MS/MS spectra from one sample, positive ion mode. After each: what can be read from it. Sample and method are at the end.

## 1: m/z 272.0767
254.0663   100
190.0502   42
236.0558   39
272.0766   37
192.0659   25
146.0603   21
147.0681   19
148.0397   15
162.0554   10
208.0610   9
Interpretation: Likely formula C11H13NO7 ([M+H]+, ion C11H14NO7+). Class: Carboxylic acids and derivatives. (p = 0.98). RT 2.0 min.
Peaks: 146.0603: C9H8NO+ loss of C2H6O6; 147.0681: C9H9NO+•; 148.0397: C8H6NO2+ loss of C3H8O5; 162.0554: C9H8NO2+ loss of C2H6O5; 190.0502: C10H8NO3+ loss of CH6O4; 192.0659: C10H10NO3+ loss of CH4O4; 208.0610: C10H10NO4+ loss of CH2O2 + H2O; 236.0558: C11H10NO5+ loss of 2 H2O; 254.0663: C11H12NO6+ loss of H2O; 272.0766: C11H14NO7+ precursor

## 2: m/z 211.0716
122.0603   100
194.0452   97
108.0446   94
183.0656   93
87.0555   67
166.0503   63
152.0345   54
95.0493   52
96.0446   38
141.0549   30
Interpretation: Composition C9H11N2O4+; not identified further. Class: Carboxylic acids and derivatives. (p = 0.99). RT 1.9 min.
Peaks: 87.0555: C3H7N2O+ loss of C6H4O3; 95.0493: C6H7O+ loss of C3H4N2O3; 96.0446: C5H6NO+ loss of C4H5NO3; 108.0446: C6H6NO+ loss of C3H5NO3; 122.0603: C7H8NO+ loss of C2H3NO3; 141.0549: C7H9O3+ loss of C2H2N2O; 152.0345: C7H6NO3+ loss of C2H5NO; 166.0503: C8H8NO3+ loss of CH3NO; 194.0452: C9H8NO4+ loss of NH3

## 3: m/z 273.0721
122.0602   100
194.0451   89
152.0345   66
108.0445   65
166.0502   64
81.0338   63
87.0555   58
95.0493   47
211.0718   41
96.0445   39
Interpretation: Composition C10H13N2O7+; not identified further. (p = 0.98). RT 1.9 min.
Peaks: 81.0338: C5H5O+ loss of C5H8N2O6; 87.0555: C3H7N2O+ loss of C7H6O6; 95.0493: C6H7O+ loss of C4H6N2O6; 96.0445: C5H6NO+ loss of C5H7NO6; 108.0445: C6H6NO+ loss of C4H7NO6; 122.0602: C7H8NO+ loss of C3H5NO6; 152.0345: C7H6NO3+ loss of C3H7NO4; 166.0502: C8H8NO3+ loss of C2H5NO4; 194.0451: C9H8NO4+ loss of CH5NO3; 211.0718: C9H11N2O4+ loss of CH2O3

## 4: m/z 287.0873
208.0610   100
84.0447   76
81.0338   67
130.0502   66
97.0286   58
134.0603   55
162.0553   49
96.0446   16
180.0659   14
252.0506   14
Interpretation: Best ion formula, uncertain: C11H15N2O7+. Class: Carboxylic acids and derivatives. (p = 0.84). RT 2.0 min.
Peaks: 81.0338: C5H5O+; 84.0447: C4H6NO+; 96.0446: C5H6NO+ loss of C6H9NO6; 97.0286: C5H5O2+ loss of C6H10N2O5; 130.0502: C5H8NO3+ loss of C6H7NO4; 134.0603: C8H8NO+ loss of C3H7NO6; 162.0553: C9H8NO2+ loss of C2H7NO5; 180.0659: C9H10NO3+ loss of C2H5NO4; 208.0610: C10H10NO4+ loss of CH5NO3; 252.0506: C11H10NO6+ loss of H2O + NH3

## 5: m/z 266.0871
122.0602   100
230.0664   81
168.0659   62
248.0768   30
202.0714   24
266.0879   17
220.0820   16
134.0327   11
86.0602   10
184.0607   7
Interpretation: Likely formula C9H15NO8 ([M+H]+, ion C9H16NO8+). (p = 0.91). RT 2.1 min.
Peaks: 86.0602: C4H8NO+ loss of C5H8O7; 122.0602: C7H8NO+ loss of C2H8O7; 168.0659: C8H10NO3+ loss of CH6O5; 184.0607: C8H10NO4+ loss of CH6O4; 202.0714: C8H12NO5+ loss of CH2O2 + H2O; 220.0820: C8H14NO6+ loss of CH2O2; 230.0664: C9H12NO6+ loss of 2 H2O; 248.0768: C9H14NO7+ loss of H2O; 266.0879: C9H16NO8+ precursor
Structure candidates for C9H15NO8 [M+H]+, most likely first: CC(NC(=O)C1OC(O)C(O)C(O)C1O)C(=O)O (in silico) (0.12); CC(NC(=O)C(O)C(O)C(O)C(O)C=O)C(=O)O (in silico) (0.04); not listed (0.84)

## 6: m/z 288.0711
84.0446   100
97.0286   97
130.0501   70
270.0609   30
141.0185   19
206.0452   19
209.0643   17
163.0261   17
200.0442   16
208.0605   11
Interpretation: Best ion formula, uncertain: C11H14NO8+. (p = 0.69). RT 2.0 min.
Peaks: 84.0446: C4H6NO+; 97.0286: C5H5O2+ loss of C6H9NO6; 130.0501: C5H8NO3+ loss of C6H6O5; 141.0185: C6H5O4+ loss of C5H9NO4; 163.0261: C8H5NO3+•; 206.0452: C10H8NO4+ loss of CH6O4; 208.0605: C10H10NO4+ loss of CH4O4; 270.0609: C11H12NO7+ loss of H2O

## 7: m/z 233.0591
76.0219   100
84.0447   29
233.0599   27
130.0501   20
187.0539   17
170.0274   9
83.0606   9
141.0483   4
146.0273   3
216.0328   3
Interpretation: Composition C8H13N2O4S+; not identified further. Class: Carboxylic acids and derivatives. (p = 1.00). RT 2.0 min.
Peaks: 76.0219: C2H6NS+ loss of C6H7NO4; 83.0606: C4H7N2+ loss of C4H6O4S; 84.0447: C4H6NO+ loss of C4H7NO3S; 130.0501: C5H8NO3+ loss of C3H5NOS; 141.0483: C6H9N2S+ loss of C2H4O4; 170.0274: C7H8NO2S+ loss of CH5NO2; 187.0539: C7H11N2O2S+ loss of CH2O2; 233.0599: C8H13N2O4S+ precursor

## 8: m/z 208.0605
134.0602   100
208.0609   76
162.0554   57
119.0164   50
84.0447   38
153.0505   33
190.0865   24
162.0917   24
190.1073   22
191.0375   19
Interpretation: Composition C10H10NO4+; not identified further. (p = 1.00). RT 2.1 min.
Peaks: 84.0447: C4H6NO+ loss of C6H4O3; 134.0602: C8H8NO+ loss of C2H2O3; 162.0554: C9H8NO2+ loss of CH2O2; 208.0609: C10H10NO4+ precursor

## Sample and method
Organism or sample type: Solanum lycopersicum
Instrument: Q Exactive
Sample: method: Scherzo column, positive ESI, Q Exactive; material: Core; extract: methanol-water (1:1)
Dataset: Tomato Endophyte Positive Mode
Tags: Tomato, Endophyte
MassIVE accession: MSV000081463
